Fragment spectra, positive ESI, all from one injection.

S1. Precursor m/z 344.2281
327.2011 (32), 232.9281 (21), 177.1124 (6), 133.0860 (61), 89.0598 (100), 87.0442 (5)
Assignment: heptaethylene glycol, OCCOCCOCCOCCOCCOCCOCCO; C14H30O8, [M+NH4]+. No standard was run. Likely class: Organooxygen compounds. Estimated probability 0.94. Retention 9 s.
Assigned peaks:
- 327.2011 C14H31O8+
- 177.1124 C8H17O4+ (*CCOCCOCCOCCO)
- 133.0860 C6H13O3+ (*CCOCCOCCO)
- 89.0598 C4H9O2+ (*CCOCCO)
- 87.0442 C4H7O2+
Candidates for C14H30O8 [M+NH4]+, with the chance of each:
- heptaethylene glycol, OCCOCCOCCOCCOCCOCCOCCO: 0.94
- other: 0.06

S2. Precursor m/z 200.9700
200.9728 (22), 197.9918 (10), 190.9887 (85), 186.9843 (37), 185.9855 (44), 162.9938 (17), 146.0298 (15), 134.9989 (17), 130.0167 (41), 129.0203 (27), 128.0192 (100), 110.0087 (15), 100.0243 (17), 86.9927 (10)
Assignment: Unassigned. Retention 13 s.

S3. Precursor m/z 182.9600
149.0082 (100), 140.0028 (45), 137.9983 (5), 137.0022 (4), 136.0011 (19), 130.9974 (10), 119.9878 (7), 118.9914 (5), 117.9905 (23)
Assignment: No confident match or formula. Retention 14 s.

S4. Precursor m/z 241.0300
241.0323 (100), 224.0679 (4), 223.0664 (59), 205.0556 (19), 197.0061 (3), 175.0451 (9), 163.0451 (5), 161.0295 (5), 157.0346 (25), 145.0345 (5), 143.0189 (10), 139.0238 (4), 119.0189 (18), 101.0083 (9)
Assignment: Unknown. Retention 17 s.

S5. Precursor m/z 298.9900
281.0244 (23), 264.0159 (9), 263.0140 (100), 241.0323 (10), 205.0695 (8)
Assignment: No confident match or formula. Retention 17 s.

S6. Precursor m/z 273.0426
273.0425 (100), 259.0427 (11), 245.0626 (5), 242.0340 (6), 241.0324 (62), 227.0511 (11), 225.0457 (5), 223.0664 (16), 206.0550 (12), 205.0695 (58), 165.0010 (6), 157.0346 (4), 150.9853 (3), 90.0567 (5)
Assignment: Not annotated. Retention 18 s.

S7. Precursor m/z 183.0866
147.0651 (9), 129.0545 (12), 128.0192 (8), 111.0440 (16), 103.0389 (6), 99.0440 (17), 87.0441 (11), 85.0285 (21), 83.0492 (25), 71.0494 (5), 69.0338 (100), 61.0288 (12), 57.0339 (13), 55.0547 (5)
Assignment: C6H14O6, [M+H]+: Mannitol or an isomer (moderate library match). OCC(O)C(O)C(O)C(O)CO. Class: Organooxygen compounds. Retention 18 s.
Assigned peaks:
- 147.0651 C6H11O4+
- 129.0545 C6H9O3+
- 111.0440 C6H7O2+
- 103.0389 C4H7O3+
- 99.0440 C5H7O2+
- 87.0441 C4H7O2+
- 85.0285 C4H5O2+
- 83.0492 C5H7O+
- 71.0494 C4H7O+
- 69.0338 C4H5O+
- 61.0288 C2H5O2+
- 57.0339 C3H5O+
- 55.0547 C4H7+

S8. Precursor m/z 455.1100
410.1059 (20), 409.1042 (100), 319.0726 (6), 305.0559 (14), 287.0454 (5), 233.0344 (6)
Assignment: Not annotated. Retention 19 s.

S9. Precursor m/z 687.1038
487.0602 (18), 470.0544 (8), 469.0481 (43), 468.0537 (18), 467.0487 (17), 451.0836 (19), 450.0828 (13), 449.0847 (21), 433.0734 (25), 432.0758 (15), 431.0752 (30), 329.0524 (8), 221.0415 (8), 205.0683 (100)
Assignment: No confident match or formula. Retention 19 s.

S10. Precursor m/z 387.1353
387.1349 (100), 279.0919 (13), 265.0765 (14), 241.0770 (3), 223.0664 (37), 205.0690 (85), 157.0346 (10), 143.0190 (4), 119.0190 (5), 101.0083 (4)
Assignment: No confident match or formula. Retention 19 s.

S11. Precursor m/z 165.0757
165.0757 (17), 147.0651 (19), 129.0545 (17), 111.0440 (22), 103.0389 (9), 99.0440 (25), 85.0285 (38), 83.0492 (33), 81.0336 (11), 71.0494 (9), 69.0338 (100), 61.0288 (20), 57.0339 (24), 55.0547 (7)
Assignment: The ion is C6H13O5+. Likely class: Organooxygen compounds. Estimated probability 1.00. Retention 20 s.
Assigned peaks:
- 165.0757 precursor
- 147.0651 C6H11O4+
- 129.0545 C6H9O3+
- 111.0440 C6H7O2+
- 103.0389 C4H7O3+
- 99.0440 C5H7O2+
- 85.0285 C4H5O2+
- 83.0492 C5H7O+
- 81.0336 C5H5O+
- 71.0494 C4H7O+
- 69.0338 C4H5O+
- 61.0288 C2H5O2+
- 57.0339 C3H5O+
- 55.0547 C4H7+

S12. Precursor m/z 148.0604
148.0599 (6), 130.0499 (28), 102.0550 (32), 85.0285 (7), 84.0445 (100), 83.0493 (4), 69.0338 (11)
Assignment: [M+H]+ of glutamic acid (C5H9NO4); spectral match. NC(CCC(=O)O)C(=O)O. (Carboxylic acids and derivatives). Retention 20 s.
Assigned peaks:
- 148.0599 precursor
- 130.0499 C5H8NO3+
- 102.0550 C4H8NO2+
- 85.0285 C4H5O2+
- 84.0445 C4H6NO+

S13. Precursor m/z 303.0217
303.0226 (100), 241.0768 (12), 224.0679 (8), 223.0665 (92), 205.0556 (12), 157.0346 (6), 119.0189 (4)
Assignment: No confident match or formula. Retention 20 s.

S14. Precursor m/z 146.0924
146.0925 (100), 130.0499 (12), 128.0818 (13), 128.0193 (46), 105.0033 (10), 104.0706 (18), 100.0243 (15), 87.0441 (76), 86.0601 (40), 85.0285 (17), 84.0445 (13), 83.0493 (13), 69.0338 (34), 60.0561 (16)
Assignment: Likely formula C5H11N3O2 ([M+H]+, ion C5H12N3O2+). Estimated probability 0.96. Retention 21 s.
Assigned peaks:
- 146.0925 precursor
- 128.0818 C5H10N3O+
- 104.0706 C4H10NO2+
- 87.0441 C4H7O2+
- 86.0601 C4H8NO+
- 85.0285 C4H5O2+
- 84.0445 C4H6NO+
- 69.0338 C4H5O+
Candidates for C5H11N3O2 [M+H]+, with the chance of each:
- 4-guanidinobutanoic acid, NC(N)=NCCCC(=O)O: 0.41
- 4-(hydrazinylmethylideneamino)butanoic acid, NN=CNCCCC(=O)O: 0.18
- other: 0.41

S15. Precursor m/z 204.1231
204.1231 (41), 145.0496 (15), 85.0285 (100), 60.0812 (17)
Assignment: The ion is C9H18NO4+. Likely class: Carboxylic acids and derivatives. Estimated probability 1.00. Retention 21 s.
Assigned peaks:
- 204.1231 precursor
- 145.0496 C6H9O4+
- 85.0285 C4H5O2+
- 60.0812 C3H10N+

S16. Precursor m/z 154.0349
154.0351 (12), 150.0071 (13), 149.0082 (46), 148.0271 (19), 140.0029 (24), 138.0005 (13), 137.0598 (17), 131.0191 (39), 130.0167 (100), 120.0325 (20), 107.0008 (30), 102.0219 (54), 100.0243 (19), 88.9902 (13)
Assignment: No annotation. Retention 22 s.

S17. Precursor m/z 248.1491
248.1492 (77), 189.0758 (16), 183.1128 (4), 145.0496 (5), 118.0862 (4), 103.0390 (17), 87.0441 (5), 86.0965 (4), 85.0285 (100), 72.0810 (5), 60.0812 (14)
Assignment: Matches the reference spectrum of CAR 4:0;O: C11H21NO5, ion [M+H]+. Belongs to acylcarnitine. Retention 22 s.
Assigned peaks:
- 248.1492 precursor
- 189.0758 C8H13O5+
- 103.0390 C4H7O3+
- 85.0285 C4H5O2+
- 60.0812 C3H10N+

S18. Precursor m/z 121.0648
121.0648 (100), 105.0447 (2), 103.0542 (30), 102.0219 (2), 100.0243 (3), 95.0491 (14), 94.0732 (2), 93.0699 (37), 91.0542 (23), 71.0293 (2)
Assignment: The ion is C8H9O+. Estimated probability 1.00. Retention 23 s.
Assigned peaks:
- 121.0648 precursor
- 103.0542 C8H7+
- 95.0491 C6H7O+
- 93.0699 C7H9+
- 91.0542 C7H7+

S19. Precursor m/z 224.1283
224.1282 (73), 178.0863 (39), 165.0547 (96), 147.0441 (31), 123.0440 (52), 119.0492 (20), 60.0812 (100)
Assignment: The ion is C12H18NO3+. Estimated probability 1.00. Retention 24 s.
Assigned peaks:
- 224.1282 precursor
- 178.0863 C10H12NO2+
- 165.0547 C9H9O3+
- 147.0441 C9H7O2+
- 123.0440 C7H7O2+
- 119.0492 C8H7O+
- 60.0812 C3H10N+

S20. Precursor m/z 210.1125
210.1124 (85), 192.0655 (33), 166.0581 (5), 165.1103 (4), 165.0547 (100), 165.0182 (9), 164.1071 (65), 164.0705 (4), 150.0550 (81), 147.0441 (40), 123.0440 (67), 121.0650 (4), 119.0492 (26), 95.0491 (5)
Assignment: Likely formula C11H15NO3 ([M+H]+, ion C11H16NO3+). Likely class: Carboxylic acids and derivatives. Estimated probability 0.97. Retention 25 s.
Assigned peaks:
- 210.1124 precursor
- 165.0547 C9H9O3+
- 164.1071 C10H14NO+
- 164.0705 C9H10NO2+
- 150.0550 C8H8NO2+
- 147.0441 C9H7O2+
- 123.0440 C7H7O2+
- 121.0650 C8H9O+
- 119.0492 C8H7O+
- 95.0491 C6H7O+
Candidates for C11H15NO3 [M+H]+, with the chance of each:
- CN(C)C(Cc1ccc(O)cc1)C(=O)O: 0.24
- other: 0.76

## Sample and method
Source given for the study: environmental samples
Mass spectrometer: Q Exactive
Preparation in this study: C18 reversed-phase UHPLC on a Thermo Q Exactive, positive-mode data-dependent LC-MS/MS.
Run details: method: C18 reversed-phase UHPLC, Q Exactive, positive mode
Project: EMP 500 Metabolomics
